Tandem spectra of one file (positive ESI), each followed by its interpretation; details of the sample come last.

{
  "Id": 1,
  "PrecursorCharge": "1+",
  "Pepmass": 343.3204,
  "ions": [[289.2885, 48.6, "C21H37+"], [149.1340, 36.2], [135.1158, 72.2, "C10H15+"], [123.1169, 47.3, "C9H15+"], [121.1012, 100.0, "C9H13+"], [109.1029, 42.3], [97.1015, 43.7, "C7H13+"], [95.0849, 93.0, "C7H11+"], [93.0702, 34.5, "C7H9+"], [81.0700, 77.4, "C6H9+"]]
}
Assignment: Likely formula C21H42O3 ([M+H]+, ion C21H43O3+). Likely class: Fatty Acyls. Estimated probability 0.98. Retention 5.5 min.

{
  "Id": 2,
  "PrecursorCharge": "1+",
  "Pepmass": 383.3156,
  "ions": [[305.2840, 33.0, "C21H37O+"], [287.2732, 41.1, "C21H35+"], [135.1165, 44.2, "C10H15+"], [123.1162, 27.7, "C9H15+"], [121.1013, 56.2, "C9H13+"], [109.1013, 32.3, "C8H13+"], [95.0855, 100.0, "C7H11+"], [93.0706, 38.3, "C7H9+"], [83.0864, 25.5, "C6H11+"], [81.0699, 86.7, "C6H9+"]]
}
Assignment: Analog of Avocadene 2-acetate (C=CCCCCCCCCCCCC(O)CC(CO)OC(C)=O); mass difference +54.0470, +C4H6. (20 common, 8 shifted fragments) That gives C23H42O4 ([M+H]+). The formula is firmer than the structure. Retention 5.7 min.

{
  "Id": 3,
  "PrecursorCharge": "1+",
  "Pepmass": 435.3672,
  "ions": [[435.3669, 9.7, "C24H51O6+ (precursor)"], [239.1523, 32.2], [195.1207, 8.2], [177.1120, 34.5], [151.0954, 10.2, "C6H15O4+"], [133.0853, 88.3], [107.0703, 11.6], [89.0596, 100.0], [85.1009, 17.3, "C6H13+"], [83.0861, 10.3]]
}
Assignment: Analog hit: Laureth-5 | CCCCCCCCCCCCOCCOCCOCCOCCOCCO | [M+H]+ | delta +28.0313 | +C2H4. 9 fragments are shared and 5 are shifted. That gives C24H50O6 ([M+H]+). Suggests C2H4 more (chain two carbons longer, or two methyls). Treat the relationship as a lead only. Retention 5.5 min.

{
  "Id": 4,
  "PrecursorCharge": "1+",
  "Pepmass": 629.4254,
  "ions": [[629.4252, 100.0, "C32H62NaO10+ (precursor)"], [573.4274, 1.1], [572.4230, 1.6], [571.4199, 10.8, "C32H59O8+"], [364.1724, 1.4], [363.1622, 9.4, "C14H28NaO9+"], [319.1362, 1.0, "C12H24NaO8+"], [312.2987, 1.4], [311.2922, 0.9], [305.1590, 1.0, "C14H25O7+"]]
}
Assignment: Likely formula C32H62O10 ([M+Na]+, ion C32H62NaO10+). Likely class: Carboxylic acids and derivatives. Estimated probability 0.94. Retention 6.3 min.
Chance of each structure for C32H62O10 [M+Na]+: CCCCCCCCCCCCCCCCCC(=O)OCCOCCOCCOCCOCCOCCOCC(=O)O 0.51; other 0.49

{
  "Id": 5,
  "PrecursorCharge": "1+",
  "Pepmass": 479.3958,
  "ions": [[479.3937, 11.4, "C26H55O7+ (precursor)"], [285.2807, 6.2], [283.1749, 23.4, "C12H27O7+"], [195.1236, 9.7], [177.1119, 20.3], [141.1639, 6.9, "C10H21+"], [133.0860, 82.5], [113.1330, 7.4, "C8H17+"], [97.1011, 6.1, "C7H13+"], [89.0597, 100.0]]
}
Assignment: Likely formula C26H54O7 ([M+H]+, ion C26H55O7+). Likely class: Organooxygen compounds. Estimated probability 0.98. Retention 5.4 min.
Chance of each structure for C26H54O7 [M+H]+: 3,6,9,12,15,18-Hexaoxadotriacontan-1-ol, CCCCCCCCCCCCCCOCCOCCOCCOCCOCCOCCO 0.47; other 0.53

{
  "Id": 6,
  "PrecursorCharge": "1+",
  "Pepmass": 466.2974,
  "ions": [[466.2979, 100.0, "C26H44NO4S+ (precursor)"], [356.1876, 4.4, "C18H30NO4S+"], [342.2876, 4.5], [341.2834, 29.6, "C24H37O+"], [323.2726, 10.6, "C24H35+"], [208.0611, 4.3, "C10H10NO4+"], [135.1169, 7.5, "C10H15+"], [126.0219, 31.2, "C2H8NO3S+"], [121.1016, 4.3, "C9H13+"], [95.0851, 6.0, "C7H11+"]]
}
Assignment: Neutral formula C26H45NO5S ([M+H-H2O]+); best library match Taurolithocholic acid, SMILES C(CS(=O)(=O)O)N=C(O)CCC(C)C1CCC2C3CCC4CC(O)CCC4(C)C3CCC12C. Class: Steroids and steroid derivatives. Retention 6.6 min.

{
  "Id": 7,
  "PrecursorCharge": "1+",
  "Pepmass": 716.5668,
  "ions": [[699.5596, 26.0], [698.5582, 66.9, "C40H76NO8+"], [537.5052, 29.2], [536.5036, 74.7, "C34H66NO3+"], [519.4950, 16.5], [518.4913, 47.4, "C34H64NO2+"], [506.4893, 11.2], [265.2733, 17.6], [264.2687, 100.0, "C18H34N+"], [252.2693, 17.8]]
}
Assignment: Likely formula C40H77NO9 ([M+H]+, ion C40H78NO9+). Likely class: Sphingolipids. Estimated probability 0.97. Retention 7.0 min.

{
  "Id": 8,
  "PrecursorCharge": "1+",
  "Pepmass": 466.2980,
  "ions": [[466.2985, 100.0, "C26H44NO4S+ (precursor)"], [341.2829, 19.2, "C24H37O+"], [323.2754, 5.6, "C21H39S+"], [208.0627, 7.5, "C7H14NO4S+"], [149.1334, 5.0], [135.1173, 4.6, "C10H15+"], [126.0216, 21.0, "C2H8NO3S+"], [109.0992, 5.2], [95.0851, 5.3, "C7H11+"], [81.0703, 5.1, "C6H9+"]]
}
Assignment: Putatively Taurolithocholic acid (C26H45NO5S, [M+H-H2O]+): CC(CCC(O)=NCCS(=O)(=O)O)C1CCC2C3CCC4CC(O)CCC4(C)C3CCC12C Isomers are not excluded. Compound class: Steroids and steroid derivatives. Retention 6.6 min.

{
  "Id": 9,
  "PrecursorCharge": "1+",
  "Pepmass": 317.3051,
  "ions": [[263.2721, 14.9, "C19H35+"], [151.1477, 10.4, "C11H19+"], [137.1322, 19.7, "C10H17+"], [123.1166, 45.9, "C9H15+"], [111.1173, 26.2, "C8H15+"], [109.1006, 54.4, "C8H13+"], [97.1013, 47.8, "C7H13+"], [95.0855, 100.0, "C7H11+"], [83.0852, 38.9, "C6H11+"], [81.0701, 61.0, "C6H9+"]]
}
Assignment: Likely formula C19H40O3 ([M+H]+, ion C19H41O3+). Likely class: Fatty Acyls. Estimated probability 0.99. Retention 5.4 min.

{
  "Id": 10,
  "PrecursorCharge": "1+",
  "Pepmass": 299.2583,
  "ions": [[299.2583, 92.8, "C18H35O3+ (precursor)"], [281.2472, 31.7, "C18H33O2+"], [263.2370, 35.0, "C18H31O+"], [253.2523, 63.6, "C17H33O+"], [245.2251, 27.7, "C18H29+"], [141.1274, 100.0, "C9H17O+"], [111.1165, 26.0, "C8H15+"], [97.1010, 29.2, "C7H13+"], [83.0857, 27.8, "C6H11+"], [81.0701, 29.2, "C6H9+"]]
}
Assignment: Ion formula C18H35O3+; adduct and structure open. Likely class: Fatty Acyls. Estimated probability 1.00. Retention 5.1 min.

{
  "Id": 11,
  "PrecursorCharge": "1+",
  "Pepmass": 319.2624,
  "ions": [[319.2608, 35.4, "C21H35O2+ (precursor)"], [301.2515, 22.8, "C21H33O+"], [121.1014, 18.5, "C9H13+"], [113.0592, 27.4, "C6H9O2+"], [95.0856, 52.1, "C7H11+"], [93.0694, 17.8, "C7H9+"], [91.0541, 18.0, "C7H7+"], [85.0288, 100.0, "C4H5O2+"], [81.0698, 40.4, "C6H9+"], [79.0547, 21.2, "C6H7+"]]
}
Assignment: Ion formula C21H35O2+; adduct and structure open. Estimated probability 1.00. Retention 5.7 min.

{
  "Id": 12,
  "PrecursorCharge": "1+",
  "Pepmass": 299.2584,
  "ions": [[299.2580, 89.4, "C18H35O3+ (precursor)"], [281.2477, 34.5, "C18H33O2+"], [263.2362, 39.2, "C18H31O+"], [253.2522, 67.3, "C17H33O+"], [245.2256, 27.4, "C18H29+"], [141.1279, 100.0, "C9H17O+"], [123.1170, 33.1, "C9H15+"], [97.1007, 31.2, "C7H13+"], [83.0854, 27.5, "C6H11+"], [81.0697, 41.1, "C6H9+"]]
}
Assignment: Ion formula C18H35O3+; adduct and structure open. Likely class: Fatty Acyls. Estimated probability 1.00. Retention 5.1 min.

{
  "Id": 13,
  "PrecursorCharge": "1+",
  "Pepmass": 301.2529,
  "ions": [[301.2534, 88.5, "C21H33O+ (precursor)"], [137.1306, 46.0], [135.0792, 23.7], [121.0994, 28.2], [109.1013, 23.3, "C8H13+"], [95.0852, 89.5, "C7H11+"], [91.0544, 32.6, "C7H7+"], [81.0704, 100.0, "C6H9+"], [81.0342, 50.8, "C5H5O+"], [79.0550, 35.3, "C6H7+"]]
}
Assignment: Ion formula C21H33O+; adduct and structure open. Estimated probability 0.99. Retention 6.3 min.

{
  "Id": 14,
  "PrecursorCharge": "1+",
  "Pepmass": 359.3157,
  "ions": [[281.2799, 16.6], [137.1322, 19.0, "C10H17+"], [123.1164, 36.8, "C9H15+"], [111.1170, 22.6, "C8H15+"], [109.1012, 62.2, "C8H13+"], [97.1025, 49.3], [95.0857, 100.0, "C7H11+"], [89.0601, 25.1], [83.0871, 37.6], [81.0697, 95.5, "C6H9+"]]
}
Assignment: Likely formula C21H42O4 ([M+H]+, ion C21H43O4+). Likely class: Fatty Acyls. Estimated probability 0.98. Retention 6.1 min.
Chance of each structure for C21H42O4 [M+H]+: CCCCCCCCCCCCCCCC(O)CC(O)COC(C)=O (in silico) 0.15; other 0.85

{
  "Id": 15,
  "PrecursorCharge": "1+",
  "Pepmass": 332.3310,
  "ions": [[332.3303, 100.0, "C23H42N+ (precursor)"], [241.2717, 2.4], [240.2673, 17.6, "C16H34N+"], [91.0543, 28.3, "C7H7+"]]
}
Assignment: [M]+ of C23H42N: Benzyl-dimethyl-tetradecylammonium, CCCCCCCCCCCCCC[N+](C)(C)Cc1ccccc1, or an isomer much like it. Likely class: Benzene and substituted derivatives. Estimated probability 0.95. Retention 5.8 min.
Chance of each structure for C23H42N [M]+: Benzyl-dimethyl-tetradecylammonium, CCCCCCCCCCCCCC[N+](C)(C)Cc1ccccc1 0.95; other 0.05

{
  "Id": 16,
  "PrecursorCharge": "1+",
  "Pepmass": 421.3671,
  "ions": [[421.3675, 100.0], [404.3590, 9.3], [403.3579, 42.7, "C27H47O2+"], [345.3062, 7.3], [144.1395, 3.8], [95.0841, 7.7], [86.0318, 4.9], [85.0291, 22.9, "C4H5O2+"], [83.0852, 8.5, "C6H11+"], [79.0527, 4.9]]
}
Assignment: Ion formula C27H49O3+; adduct and structure open. Estimated probability 0.97. Retention 6.7 min.

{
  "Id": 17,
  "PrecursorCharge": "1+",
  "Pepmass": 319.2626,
  "ions": [[319.2606, 22.5, "C21H35O2+ (precursor)"], [301.2516, 25.3, "C21H33O+"], [121.0990, 18.9], [119.0861, 20.4, "C9H11+"], [113.0602, 17.6, "C6H9O2+"], [109.1005, 25.7, "C8H13+"], [95.0853, 38.1, "C7H11+"], [95.0496, 23.4, "C6H7O+"], [85.0282, 100.0, "C4H5O2+"], [81.0696, 49.6, "C6H9+"]]
}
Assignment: Ion formula C21H35O2+; adduct and structure open. Estimated probability 1.00. Retention 5.6 min.

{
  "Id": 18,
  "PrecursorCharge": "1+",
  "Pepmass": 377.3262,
  "ions": [[377.3242, 23.6, "C21H45O5+ (precursor)"], [196.1265, 10.1], [195.1211, 64.6], [177.1116, 17.0], [151.0960, 8.7, "C6H15O4+"], [141.1639, 5.4, "C10H21+"], [133.0858, 59.3], [89.0600, 100.0], [87.0426, 5.0], [85.0988, 5.0]]
}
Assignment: Likely formula C21H44O5 ([M+H]+, ion C21H45O5+). Likely class: Organooxygen compounds. Estimated probability 0.97. Retention 5.2 min.
Chance of each structure for C21H44O5 [M+H]+: 2-[2-[2-(2-tridecoxyethoxy)ethoxy]ethoxy]ethanol, CCCCCCCCCCCCCOCCOCCOCCOCCO 0.43; 2-[2-[2-[2-(11-methyldodecoxy)ethoxy]ethoxy]ethoxy]ethanol, CC(C)CCCCCCCCCCOCCOCCOCCOCCO 0.05; other 0.52

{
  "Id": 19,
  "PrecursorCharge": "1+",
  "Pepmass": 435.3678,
  "ions": [[435.3697, 9.2, "C24H51O6+ (precursor)"], [239.1496, 27.6, "C10H23O6+"], [195.1196, 7.2], [177.1106, 19.5], [151.0964, 9.2, "C6H15O4+"], [133.0861, 64.5], [113.1323, 8.5, "C8H17+"], [99.1169, 7.3, "C7H15+"], [89.0595, 100.0], [85.1019, 9.3, "C6H13+"]]
}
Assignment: Likely formula C24H50O6 ([M+H]+, ion C24H51O6+). Likely class: Organooxygen compounds. Estimated probability 0.97. Retention 5.4 min.
Chance of each structure for C24H50O6 [M+H]+: CCCCCCCCCCCCCCOCCOCCOCCOCCOCCO 0.47; other 0.53

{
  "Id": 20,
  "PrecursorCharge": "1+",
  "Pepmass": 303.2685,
  "ions": [[303.2670, 92.0, "C21H35O+ (precursor)"], [135.1172, 40.5, "C10H15+"], [123.0792, 38.0], [121.1020, 32.5, "C9H13+"], [107.0855, 39.4, "C8H11+"], [95.0849, 45.3, "C7H11+"], [83.0857, 36.5, "C6H11+"], [81.0699, 36.5, "C6H9+"], [81.0336, 100.0, "C5H5O+"], [79.0547, 37.6, "C6H7+"]]
}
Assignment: Ion formula C21H35O+; adduct and structure open. Estimated probability 1.00. Retention 5.8 min.
Chance of each structure for C21H34O [M+H]+: 2-[(8Z,11Z)-heptadeca-8,11-dienyl]furan, CCCCCC=CCC=CCCCCCCCc1ccco1 0.11; other 0.89

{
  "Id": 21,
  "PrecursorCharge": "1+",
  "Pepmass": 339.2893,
  "ions": [[321.2791, 100.0, "C21H37O2+"], [247.2389, 34.4], [121.0999, 35.4], [119.0863, 34.6, "C9H11+"], [113.0608, 25.5], [109.1010, 49.7, "C8H13+"], [97.1004, 38.4, "C7H13+"], [95.0853, 92.7, "C7H11+"], [81.0700, 53.5, "C6H9+"], [79.0558, 41.2]]
}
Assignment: Ion formula C21H39O3+; adduct and structure open. Estimated probability 1.00. Retention 5.2 min.

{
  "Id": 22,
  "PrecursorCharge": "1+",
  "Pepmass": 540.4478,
  "ions": [[540.4484, 39.8, "C28H62NO8+ (precursor)"], [538.2585, 20.2], [537.2521, 39.4], [524.4247, 28.0], [523.4200, 100.0, "C28H59O8+"], [327.2008, 54.0, "C14H31O8+"], [285.2786, 29.0, "C18H37O2+"], [177.1124, 56.6], [133.0858, 90.2], [89.0599, 68.8]]
}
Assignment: Likely formula C28H58O8 ([M+NH4]+, ion C28H62NO8+). Likely class: Organooxygen compounds. Estimated probability 0.95. Retention 5.3 min.
Chance of each structure for C28H58O8 [M+NH4]+: CCCCCCCCCCCCCCOCCOCCOCCOCCOCCOCCOCCO 0.52; other 0.48

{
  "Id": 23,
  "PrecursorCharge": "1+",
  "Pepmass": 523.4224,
  "ions": [[523.4239, 8.4, "C28H59O8+ (precursor)"], [327.2019, 17.4, "C14H31O8+"], [285.2784, 7.7, "C18H37O2+"], [221.1361, 7.2], [197.2247, 6.5], [177.1119, 29.3], [133.0859, 64.6], [111.1176, 6.5, "C8H15+"], [89.0598, 100.0], [85.1023, 22.4]]
}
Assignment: Likely formula C28H58O8 ([M+H]+, ion C28H59O8+). Likely class: Organooxygen compounds. Estimated probability 0.96. Retention 5.3 min.
Chance of each structure for C28H58O8 [M+H]+: CCCCCCCCCCCCCCOCCOCCOCCOCCOCCOCCOCCO 0.30; other 0.70

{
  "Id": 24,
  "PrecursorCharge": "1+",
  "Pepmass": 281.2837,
  "ions": [[281.2818, 32.3, "C19H37O+ (precursor)"], [193.1927, 14.9], [125.1339, 16.1], [123.1171, 14.3, "C9H15+"], [109.1004, 48.4, "C8H13+"], [99.0807, 13.0, "C6H11O+"], [97.1011, 44.1, "C7H13+"], [95.0862, 100.0, "C7H11+"], [83.0872, 16.4], [81.0700, 39.2, "C6H9+"]]
}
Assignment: Ion formula C19H37O+; adduct and structure open. Estimated probability 1.00. Retention 5.4 min.

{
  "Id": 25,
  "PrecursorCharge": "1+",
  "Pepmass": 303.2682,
  "ions": [[303.2675, 40.9, "C21H35O+ (precursor)"], [121.1020, 19.3, "C9H13+"], [119.0840, 21.0], [109.1009, 25.9, "C8H13+"], [97.1006, 21.3, "C7H13+"], [95.0860, 36.3, "C7H11+"], [83.0859, 27.4, "C6H11+"], [81.0701, 38.8, "C6H9+"], [81.0336, 100.0, "C5H5O+"], [79.0540, 23.7, "C6H7+"]]
}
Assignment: Ion formula C21H35O+; adduct and structure open. Estimated probability 1.00. Retention 5.8 min.
Chance of each structure for C21H34O [M+H]+: 2-[(8Z,11Z)-heptadeca-8,11-dienyl]furan, CCCCCC=CCC=CCCCCCCCc1ccco1 0.11; other 0.89

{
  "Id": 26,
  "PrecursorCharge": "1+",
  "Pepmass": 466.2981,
  "ions": [[466.2976, 100.0, "C26H44NO4S+ (precursor)"], [342.2878, 6.1], [341.2843, 24.9, "C24H37O+"], [323.2759, 10.1, "C21H39S+"], [302.1396, 5.9], [163.1539, 6.0], [149.1303, 6.0], [135.1152, 8.6], [126.0213, 42.9, "C2H8NO3S+"], [81.0692, 7.5, "C6H9+"]]
}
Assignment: [M+H-H2O]+ of C26H45NO5S: Taurolithocholic acid, CC(CCC(=O)NCCS(=O)(=O)O)C1CCC2C3CCC4CC(O)CCC4(C)C3CCC12C, or an isomer much like it. Likely class: Steroids and steroid derivatives. Estimated probability 0.95. Retention 6.6 min.
Chance of each structure for C26H45NO5S [M+H-H2O]+: Taurolithocholic acid, CC(CCC(=O)NCCS(=O)(=O)O)C1CCC2C3CCC4CC(O)CCC4(C)C3CCC12C 0.34; CC(CCC(=O)NCCS(=O)(=O)O)C1CCC2C3CCC4CC(O)CCC4(C)C3CC(C)C12 0.05; other 0.61

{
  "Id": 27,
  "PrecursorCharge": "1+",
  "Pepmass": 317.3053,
  "ions": [[281.2836, 15.0], [137.1316, 29.2, "C10H17+"], [125.1311, 13.2], [123.1164, 46.6, "C9H15+"], [111.1168, 29.8, "C8H15+"], [109.1006, 63.4, "C8H13+"], [97.1008, 51.8, "C7H13+"], [95.0858, 100.0, "C7H11+"], [83.0854, 48.7, "C6H11+"], [81.0702, 90.6, "C6H9+"]]
}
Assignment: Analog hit: 2,4-dihydroxyheptadecyl acetate | CCCCCCCCCCCCCC(O)CC(O)COC(C)=O | [M+H]+ | delta -13.9793 | +H2 -O. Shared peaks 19, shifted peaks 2. Ion C19H41O3+, neutral C19H40O3. Reads as a carbonyl reduced to CH2. Treat the relationship as a lead only. Retention 5.4 min.

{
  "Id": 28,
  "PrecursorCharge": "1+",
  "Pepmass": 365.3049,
  "ions": [[305.2816, 51.0], [151.0963, 45.7], [135.1170, 51.9, "C10H15+"], [123.1160, 32.6, "C9H15+"], [121.1013, 66.9, "C9H13+"], [109.1004, 63.0, "C8H13+"], [107.0855, 45.7, "C8H11+"], [95.0857, 100.0, "C7H11+"], [93.0690, 39.6, "C7H9+"], [81.0699, 96.1, "C6H9+"]]
}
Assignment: Ion formula C23H41O3+; adduct and structure open. Estimated probability 1.00. Retention 5.7 min.

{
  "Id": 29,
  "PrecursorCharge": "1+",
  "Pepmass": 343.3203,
  "ions": [[289.2883, 73.3, "C21H37+"], [135.1172, 53.5, "C10H15+"], [123.1165, 22.0, "C9H15+"], [121.1023, 55.2], [109.1003, 72.7, "C8H13+"], [97.1017, 25.0, "C7H13+"], [95.0855, 100.0, "C7H11+"], [93.0699, 28.2, "C7H9+"], [83.0859, 38.4, "C6H11+"], [81.0697, 57.6, "C6H9+"]]
}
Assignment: Likely formula C21H42O3 ([M+H]+, ion C21H43O3+). Likely class: Fatty Acyls. Estimated probability 0.98. Retention 5.6 min.

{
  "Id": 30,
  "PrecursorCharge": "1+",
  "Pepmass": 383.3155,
  "ions": [[305.2845, 46.9, "C21H37O+"], [287.2742, 61.5], [149.1331, 37.2, "C11H17+"], [135.1169, 85.4, "C10H15+"], [121.1013, 71.5, "C9H13+"], [109.1013, 61.1, "C8H13+"], [107.0858, 34.0, "C8H11+"], [95.0849, 100.0, "C7H11+"], [93.0698, 47.2, "C7H9+"], [81.0703, 93.0, "C6H9+"]]
}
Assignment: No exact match. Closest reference: Avocadene 2-acetate, C=CCCCCCCCCCCCC(O)CC(CO)OC(C)=O ([M+H]+ 329.2686), shifted by +54.0470 (+C4H6). 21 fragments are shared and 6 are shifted. That gives C23H42O4 ([M+H]+). The formula is firmer than the structure. Retention 5.7 min.

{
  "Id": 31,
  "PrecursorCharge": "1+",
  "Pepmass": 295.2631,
  "ions": [[295.2627, 100.0, "C19H35O2+ (precursor)"], [277.2551, 12.0], [161.1354, 10.5], [123.1148, 11.1], [113.0590, 77.0, "C6H9O2+"], [109.1006, 17.8, "C8H13+"], [95.0857, 22.3, "C7H11+"], [95.0492, 19.7, "C6H7O+"], [85.0286, 45.3, "C4H5O2+"], [81.0700, 26.0, "C6H9+"]]
}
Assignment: Ion formula C19H35O2+; adduct and structure open. Estimated probability 0.99. Retention 6.0 min.

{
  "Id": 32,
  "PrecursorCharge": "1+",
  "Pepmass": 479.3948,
  "ions": [[479.3925, 9.0, "C26H55O7+ (precursor)"], [283.1741, 15.8, "C12H27O7+"], [197.2248, 7.9], [195.1244, 6.5], [177.1123, 28.4], [133.0857, 62.7], [113.1341, 9.1], [99.1182, 6.3], [89.0601, 100.0], [85.1021, 11.7]]
}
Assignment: Likely formula C26H54O7 ([M+H]+, ion C26H55O7+). Likely class: Organooxygen compounds. Estimated probability 0.98. Retention 5.4 min.
Chance of each structure for C26H54O7 [M+H]+: 3,6,9,12,15,18-Hexaoxadotriacontan-1-ol, CCCCCCCCCCCCCCOCCOCCOCCOCCOCCOCCO 0.47; other 0.53

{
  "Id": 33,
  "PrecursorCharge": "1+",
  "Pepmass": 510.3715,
  "ions": [[370.3531, 16.5], [369.3515, 58.2, "C27H45+"], [215.1783, 7.1, "C16H23+"], [175.1490, 6.4], [161.1319, 14.1, "C12H17+"], [149.1323, 8.4, "C11H17+"], [147.1174, 29.7, "C11H15+"], [142.0260, 100.0, "C2H9NO4P+"], [135.1164, 7.9, "C10H15+"], [109.1018, 6.2, "C8H13+"]]
}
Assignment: C29H52NO4P, [M+H]+, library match (level 2). SMILES C1CC(OP(=O)(O)OCCN)CC2=CCC3C(CCC4(C)C(C(C)CCCC(C)C)CCC34)C12C No standard was run, so an isomer is possible. Retention 6.0 min.

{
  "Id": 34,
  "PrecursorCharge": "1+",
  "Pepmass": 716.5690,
  "ions": [[699.5569, 16.7], [698.5546, 36.2, "C40H76NO8+"], [537.5065, 13.3], [536.5040, 32.7, "C34H66NO3+"], [519.4941, 11.1], [518.4921, 24.3, "C34H64NO2+"], [282.2784, 10.2, "C18H36NO+"], [265.2730, 13.4], [264.2692, 100.0, "C18H34N+"], [252.2674, 15.9, "C17H34N+"]]
}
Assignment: Likely formula C40H77NO9 ([M+H]+, ion C40H78NO9+). Likely class: Sphingolipids. Estimated probability 0.99. Retention 7.0 min.

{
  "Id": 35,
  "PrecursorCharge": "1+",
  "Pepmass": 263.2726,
  "ions": [[263.2728, 65.3, "C19H35+ (precursor)"], [207.2071, 12.0], [137.1354, 27.9], [125.1363, 17.6], [123.1172, 37.2, "C9H15+"], [109.1007, 59.9, "C8H13+"], [95.0852, 100.0, "C7H11+"], [85.0994, 11.0], [83.0865, 36.2], [81.0703, 82.4, "C6H9+"]]
}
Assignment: Ion formula C19H35+; adduct and structure open. Another ion of the same compound would help confirm this. Estimated probability 0.97. Retention 5.4 min.

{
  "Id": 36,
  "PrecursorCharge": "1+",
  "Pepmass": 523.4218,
  "ions": [[327.2009, 17.0, "C14H31O8+"], [197.2272, 8.0], [177.1126, 29.1], [133.0859, 72.3], [117.0918, 7.2, "C6H13O2+"], [113.1324, 8.8, "C8H17+"], [107.0708, 7.8, "C4H11O3+"], [97.1010, 7.6, "C7H13+"], [89.0598, 100.0], [85.1021, 18.4]]
}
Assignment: Likely formula C28H58O8 ([M+H]+, ion C28H59O8+). Likely class: Organooxygen compounds. Estimated probability 0.95. Retention 5.3 min.
Chance of each structure for C28H58O8 [M+H]+: CCCCCCCCCCCCCCOCCOCCOCCOCCOCCOCCOCCO 0.30; other 0.70

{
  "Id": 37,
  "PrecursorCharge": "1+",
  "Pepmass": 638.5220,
  "ions": [[638.5213, 8.9, "C34H72NO9+ (precursor)"], [621.4944, 10.5, "C34H69O9+"], [577.4588, 7.6], [340.3289, 20.9], [339.3251, 100.0, "C22H43O2+"], [133.0859, 7.1], [89.0595, 5.8]]
}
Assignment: Likely formula C34H68O9 ([M+NH4]+, ion C34H72NO9+). Estimated probability 0.94. Retention 7.0 min.
Chance of each structure for C34H68O9 [M+NH4]+: CCCCCCCCCCCCCCCCCCCC(=O)OCCOCCOCCOCCOCCOCCOCCO (in silico) 0.18; CCCCCCCCC=CCCCCCCCCOCCOCCOCCOCCOCCOCCOCCOCCO 0.07; other 0.75

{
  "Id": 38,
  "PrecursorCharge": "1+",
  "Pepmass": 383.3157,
  "ions": [[287.2746, 36.0], [175.1497, 32.4], [135.1163, 36.1, "C10H15+"], [123.1190, 33.0], [121.1005, 52.6, "C9H13+"], [109.1011, 42.7, "C8H13+"], [95.0856, 100.0, "C7H11+"], [93.0699, 32.3, "C7H9+"], [81.0699, 72.2, "C6H9+"], [79.0542, 43.4, "C6H7+"]]
}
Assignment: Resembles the [M+H]+ spectrum of Avocadene 2-acetate (C=CCCCCCCCCCCCC(O)CC(CO)OC(C)=O, m/z 329.2686); the precursor differs by +C4H6. 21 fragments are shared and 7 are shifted. So [M+H]+ of C23H42O4. Treat the relationship as a lead only. Retention 5.7 min.

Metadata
Source: Homo sapiens
MS platform: maXis
Sample: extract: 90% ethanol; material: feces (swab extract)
Dataset: AMG 500 09202016
